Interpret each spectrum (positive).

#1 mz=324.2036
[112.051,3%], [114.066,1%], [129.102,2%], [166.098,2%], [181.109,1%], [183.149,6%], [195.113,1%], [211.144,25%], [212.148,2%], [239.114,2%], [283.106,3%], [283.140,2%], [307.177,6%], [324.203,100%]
C15H26N5O3+ fits the precursor and fragments; [M+H]+ of C15H25N5O3. Structure not assigned. Retention time: 1.5 min.
Assigned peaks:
  112.051 C4H6N3O+
  114.066 C4H8N3O+
  129.102 C6H13N2O+
  166.098 C8H12N3O+
  181.109 C8H13N4O+
  183.149 C10H19N2O+
  195.113 C10H15N2O2+
  211.144 C11H19N2O2+
  239.114 C10H15N4O3+ loss of C5H11N
  307.177 C15H23N4O3+ loss of NH3
  324.203 C15H26N5O3+ (precursor)

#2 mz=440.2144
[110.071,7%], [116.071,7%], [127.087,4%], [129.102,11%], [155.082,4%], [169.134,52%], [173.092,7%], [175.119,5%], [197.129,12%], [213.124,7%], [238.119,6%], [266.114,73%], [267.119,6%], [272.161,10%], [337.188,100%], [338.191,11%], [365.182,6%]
Likely formula C19H29N5O7 ([M+H]+, ion C19H30N5O7+). Class: Polypeptides. Retention time: 1.6 min.
Assigned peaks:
  110.071 C5H8N3+
  116.071 C5H10NO2+
  127.087 C6H11N2O+
  129.102 C6H13N2O+
  155.082 C7H11N2O2+
  169.134 C9H17N2O+
  173.092 C7H13N2O3+
  175.119 C6H15N4O2+
  197.129 C10H17N2O2+
  213.124 C10H17N2O3+
  238.119 C11H16N3O3+
  266.114 C12H16N3O4+
  272.161 C12H22N3O4+
  337.188 C16H25N4O4+
  365.182 C17H25N4O5+ loss of C2H5NO2
Candidates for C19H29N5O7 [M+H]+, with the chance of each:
  CC(C)C(NC(=O)C1CCCN1C(=O)CNC(=O)C1CCC(=O)N1)C(=O)NCC(=O)O (in silico) 0.22
  something else 0.78

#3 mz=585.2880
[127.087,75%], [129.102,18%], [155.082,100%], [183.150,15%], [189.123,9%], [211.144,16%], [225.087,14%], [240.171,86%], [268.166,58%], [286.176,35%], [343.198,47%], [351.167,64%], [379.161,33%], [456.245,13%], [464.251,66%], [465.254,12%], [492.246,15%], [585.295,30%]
Likely formula C25H40N6O10 ([M+H]+, ion C25H41N6O10+). Class: Polypeptides. Retention time: 1.8 min.
Assigned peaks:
  127.087 C6H11N2O+
  129.102 C6H13N2O+
  155.082 C7H11N2O2+
  183.150 C10H19N2O+
  189.123 C8H17N2O3+
  211.144 C11H19N2O2+
  225.087 C10H13N2O4+
  240.171 C12H22N3O2+
  268.166 C13H22N3O3+
  286.176 C13H24N3O4+
  456.245 C20H34N5O7+
  492.246 C23H34N5O7+ loss of C2H7NO3
  585.295 C25H41N6O10+ (precursor)

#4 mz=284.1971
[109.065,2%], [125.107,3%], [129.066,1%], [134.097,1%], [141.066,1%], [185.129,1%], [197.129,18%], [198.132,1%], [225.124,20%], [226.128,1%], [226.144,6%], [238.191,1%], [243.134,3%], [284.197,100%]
Likely formula C14H25N3O3 ([M+H]+, ion C14H26N3O3+). Retention time: 1.9 min.
Assigned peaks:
  109.065 C7H9O+
  125.107 C7H13N2+
  129.066 C5H9N2O2+
  134.097 C9H12N+
  141.066 C6H9N2O2+
  185.129 C9H17N2O2+ loss of C5H9NO
  197.129 C10H17N2O2+ loss of C4H9NO
  225.124 C11H17N2O3+ loss of C3H9N
  226.144 C12H20NO3+ loss of C2H6N2
  238.191 C13H24N3O+ loss of CH2O2
  284.197 C14H26N3O3+ (precursor)

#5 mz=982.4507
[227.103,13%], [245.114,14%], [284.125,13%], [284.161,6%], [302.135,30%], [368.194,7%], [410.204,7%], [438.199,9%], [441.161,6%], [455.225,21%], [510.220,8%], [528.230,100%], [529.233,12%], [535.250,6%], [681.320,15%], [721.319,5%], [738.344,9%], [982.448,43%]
Unassigned. Retention time: 1.9 min.

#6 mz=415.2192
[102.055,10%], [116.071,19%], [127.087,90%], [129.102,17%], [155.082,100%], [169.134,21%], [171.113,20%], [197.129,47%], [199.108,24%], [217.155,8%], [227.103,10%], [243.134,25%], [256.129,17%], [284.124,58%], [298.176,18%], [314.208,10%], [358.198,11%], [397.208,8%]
Likely formula C18H30N4O7 ([M+H]+, ion C18H31N4O7+). Class: Polypeptides. Retention time: 1.9 min.
Assigned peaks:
  102.055 C4H8NO2+
  116.071 C5H10NO2+
  127.087 C6H11N2O+
  129.102 C6H13N2O+
  155.082 C7H11N2O2+
  169.134 C9H17N2O+
  171.113 C8H15N2O2+
  197.129 C10H17N2O2+
  199.108 C9H15N2O3+
  217.155 C10H21N2O3+
  227.103 C10H15N2O4+
  243.134 C11H19N2O4+
  256.129 C11H18N3O4+
  284.124 C12H18N3O5+
  298.176 C14H24N3O4+
  314.208 C15H28N3O4+
  358.198 C16H28N3O6+ loss of C2H3NO
  397.208 C18H29N4O6+ loss of H2O

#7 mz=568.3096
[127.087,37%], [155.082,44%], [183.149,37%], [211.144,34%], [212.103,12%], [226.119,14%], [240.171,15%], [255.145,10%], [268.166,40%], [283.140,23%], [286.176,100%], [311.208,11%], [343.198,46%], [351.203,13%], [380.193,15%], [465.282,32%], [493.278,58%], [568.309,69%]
Likely formula C25H41N7O8 ([M+H]+, ion C25H42N7O8+). Class: Polypeptides. Retention time: 1.9 min.
Assigned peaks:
  127.087 C6H11N2O+
  155.082 C7H11N2O2+
  183.149 C10H19N2O+
  211.144 C11H19N2O2+
  212.103 C9H14N3O3+
  226.119 C10H16N3O3+
  240.171 C12H22N3O2+
  255.145 C11H19N4O3+
  268.166 C13H22N3O3+
  283.140 C12H19N4O4+
  286.176 C13H24N3O4+
  311.208 C15H27N4O3+
  343.198 C15H27N4O5+
  380.193 C17H26N5O5+
  465.282 C22H37N6O5+
  493.278 C23H37N6O6+ loss of C2H5NO2
  568.309 C25H42N7O8+ (precursor)

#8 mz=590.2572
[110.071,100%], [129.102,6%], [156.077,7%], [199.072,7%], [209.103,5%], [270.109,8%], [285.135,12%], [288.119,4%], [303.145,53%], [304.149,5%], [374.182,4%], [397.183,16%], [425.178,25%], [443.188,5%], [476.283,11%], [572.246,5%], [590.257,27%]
Likely formula C26H35N7O9 ([M+H]+, ion C26H36N7O9+). Class: Polypeptides. Retention time: 2.1 min.
Assigned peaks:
  110.071 C5H8N3+
  129.102 C6H13N2O+
  156.077 C6H10N3O2+
  199.072 C8H11N2O4+
  209.103 C9H13N4O2+
  270.109 C11H16N3O5+
  285.135 C15H17N4O2+
  288.119 C11H18N3O6+
  303.145 C15H19N4O3+
  397.183 C16H25N6O6+
  425.178 C17H25N6O7+
  443.188 C17H27N6O8+
  572.246 C26H34N7O8+ loss of H2O
  590.257 C26H36N7O9+ (precursor)
Candidates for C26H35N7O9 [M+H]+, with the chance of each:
  CC(NC(=O)C(CO)NC(=O)C(N)CCC(=O)O)C(=O)NC(Cc1cnc[nH]1)C(=O)NC(Cc1ccccc1)C(=O)O (in silico) 0.21
  something else 0.79

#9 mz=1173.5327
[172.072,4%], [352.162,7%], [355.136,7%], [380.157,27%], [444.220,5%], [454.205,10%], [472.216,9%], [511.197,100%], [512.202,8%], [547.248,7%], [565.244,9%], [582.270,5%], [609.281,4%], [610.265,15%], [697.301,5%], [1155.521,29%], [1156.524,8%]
Unknown. Retention time: 2.1 min.

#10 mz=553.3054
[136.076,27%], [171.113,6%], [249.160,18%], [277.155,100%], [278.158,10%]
Ion formula C30H41N4O6+; adduct and structure open. Class: Carboxylic acids and derivatives. Retention time: 2.2 min.
Assigned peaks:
  136.076 C8H10NO+
  171.113 C8H15N2O2+
  249.160 C14H21N2O2+
  277.155 C15H21N2O3+

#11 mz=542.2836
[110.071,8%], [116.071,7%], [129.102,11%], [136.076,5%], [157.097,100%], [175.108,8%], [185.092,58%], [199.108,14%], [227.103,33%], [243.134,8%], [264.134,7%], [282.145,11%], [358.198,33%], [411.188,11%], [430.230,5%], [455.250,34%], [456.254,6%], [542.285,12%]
Likely formula C24H39N5O9 ([M+H]+, ion C24H40N5O9+). Class: Polypeptides. Retention time: 2.2 min.
Assigned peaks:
  110.071 C5H8N3+
  116.071 C5H10NO2+
  129.102 C6H13N2O+
  136.076 C8H10NO+
  157.097 C7H13N2O2+
  175.108 C7H15N2O3+
  185.092 C8H13N2O3+
  199.108 C9H15N2O3+
  227.103 C10H15N2O4+
  243.134 C11H19N2O4+
  264.134 C13H18N3O3+
  282.145 C13H20N3O4+
  358.198 C16H28N3O6+
  411.188 C18H27N4O7+
  430.230 C18H32N5O7+
  455.250 C21H35N4O7+ loss of C3H5NO2
  542.285 C24H40N5O9+ (precursor)
Candidates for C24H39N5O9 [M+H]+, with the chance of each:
  CC(C)CC(NC(=O)C(CCC(=O)O)NC(=O)C1CCCN1C(=O)C1CCCN1C(=O)C(N)CO)C(=O)O (in silico) 0.12
  CCC(C)C(NC(=O)C(CCC(=O)O)NC(=O)C1CCCN1C(=O)C1CCCN1C(=O)C(N)CO)C(=O)O (in silico) 0.08
  something else 0.80

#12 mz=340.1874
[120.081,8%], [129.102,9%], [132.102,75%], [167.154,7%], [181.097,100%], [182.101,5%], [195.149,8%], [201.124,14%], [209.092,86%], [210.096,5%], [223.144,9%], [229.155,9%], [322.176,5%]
Ion formula C16H26N3O5+; adduct and structure open. Possibly formed in the source. Retention time: 2.3 min.
Assigned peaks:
  120.081 C8H10N+
  129.102 C6H13N2O+
  132.102 C6H14NO2+
  167.154 C10H19N2+
  181.097 C9H13N2O2+
  195.149 C11H19N2O+
  201.124 C9H17N2O3+
  209.092 C10H13N2O3+
  223.144 C12H19N2O2+
  229.155 C11H21N2O3+
  322.176 C16H24N3O4+ loss of H2O

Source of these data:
Species: Variovorax sp. YR634
Instrument: Q Exactive
Study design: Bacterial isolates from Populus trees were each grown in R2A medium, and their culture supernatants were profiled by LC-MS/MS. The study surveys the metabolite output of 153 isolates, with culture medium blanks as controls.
Sample: strain: Variovorax sp. YR634; medium: R2A; extract: methanol-water (1:1); material: culture supernatant; method: C18 reverse phase, positive mode, Q Exactive
Dataset: Populus trees 153 microbial isolates
Accession: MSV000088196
